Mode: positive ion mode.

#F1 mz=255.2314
55.0547 | 40 <C4H7+> / 57.0704 | 100 <C4H9+> / 69.0702 | 86 <C5H9+> / 71.0858 | 69 <C5H11+> / 81.0699 | 62 <C6H9+> / 83.0856 | 82 <C6H11+> / 93.0701 | 38 <C7H9+> / 95.0855 | 52 <C7H11+> / 97.0647 | 33 <C6H9O+> / 97.1012 | 71 <C7H13+> / 107.0856 | 44 <C8H11+> / 109.1010 | 43 <C8H13+> / 121.1012 | 64 <C9H13+> / 135.1167 | 71 <C10H15+> / 149.1328 | 49 / 163.1489 | 33 / 219.2112 | 66 <C16H27+ (loss of 2 H2O)> / 232.9288 | 39
-> Ion formula C16H31O2+; adduct and structure open. (p = 1.00). tR 6.0 min.

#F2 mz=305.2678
57.0704 | 100 <C4H9+> / 59.0497 | 23 <C3H7O+> / 71.0858 | 85 <C5H11+> / 84.9598 | 5 / 85.1013 | 88 <C6H13+> / 89.0598 | 81 / 90.9769 | 6 / 99.1172 | 3 / 103.0753 | 5 <C5H11O2+> / 107.0699 | 4 / 133.0860 | 15 / 151.0966 | 39 <C6H15O4+> / 258.8816 | 3
-> Ion formula C17H37O4+; adduct and structure open. Likely class: Organooxygen compounds. (p = 1.00). tR 6.2 min.

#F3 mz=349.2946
57.0704 | 66 <C4H9+> / 71.0858 | 49 <C5H11+> / 85.1013 | 60 <C6H13+> / 89.0598 | 100 / 97.1015 | 3 / 99.0437 | 5 <C5H7O2+> / 99.1169 | 4 <C7H15+> / 107.0701 | 10 <C4H11O3+> / 111.0440 | 4 <C6H7O2+> / 133.0861 | 39 / 155.0711 | 4 / 177.1124 | 5 / 195.1227 | 34 <C8H19O5+> / 347.1425 | 4 / 349.2957 | 12 <C19H41O5+ (precursor)>
-> Ion formula C19H41O5+; adduct and structure open. (p = 1.00). tR 6.2 min.

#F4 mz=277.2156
57.0703 | 26 <C4H9+> / 67.0546 | 41 <C5H7+> / 71.0857 | 69 <C5H11+> / 79.0545 | 47 <C6H7+> / 81.0701 | 56 <C6H9+> / 91.0541 | 15 <C7H7+> / 93.0700 | 98 <C7H9+> / 95.0854 | 40 <C7H11+> / 99.0803 | 32 <C6H11O+> / 107.0700 | 14 / 107.0857 | 76 <C8H11+> / 121.1011 | 56 <C9H13+> / 135.1166 | 84 <C10H15+> / 149.1322 | 27 <C11H17+> / 151.1116 | 15 <C10H15O+> / 179.1429 | 100 <C12H19O+ (loss of C6H10O)> / 235.1694 | 90 <C15H23O2+ (loss of C3H6)> / 277.2142 | 75 <C18H29O2+ (precursor)>
-> [M+H-H2O]+ of FA 18:3;O, C18H30O3; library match, given at the level the spectrum supports. Only the carbons, unsaturation and extra oxygens of the chain are known. tR 6.4 min.

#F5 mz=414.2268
107.0856 | 4 <C8H11+> / 119.0856 | 100 <C9H11+> / 120.0891 | 4 / 129.0545 | 5 <C6H9O3+> / 133.0646 | 3 / 135.0803 | 18 <C9H11O+> / 155.0705 | 4 <C8H11O3+>
-> Ion formula C24H32NO5+; adduct and structure open. (p = 0.96). tR 6.5 min.

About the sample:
Organism or sample type: Homo sapiens
Instrument: Q Exactive
This injection: extract: 80% methanol; time: 12:00 h; material: saliva
Dataset: SEED - Saliva Dataset
Repository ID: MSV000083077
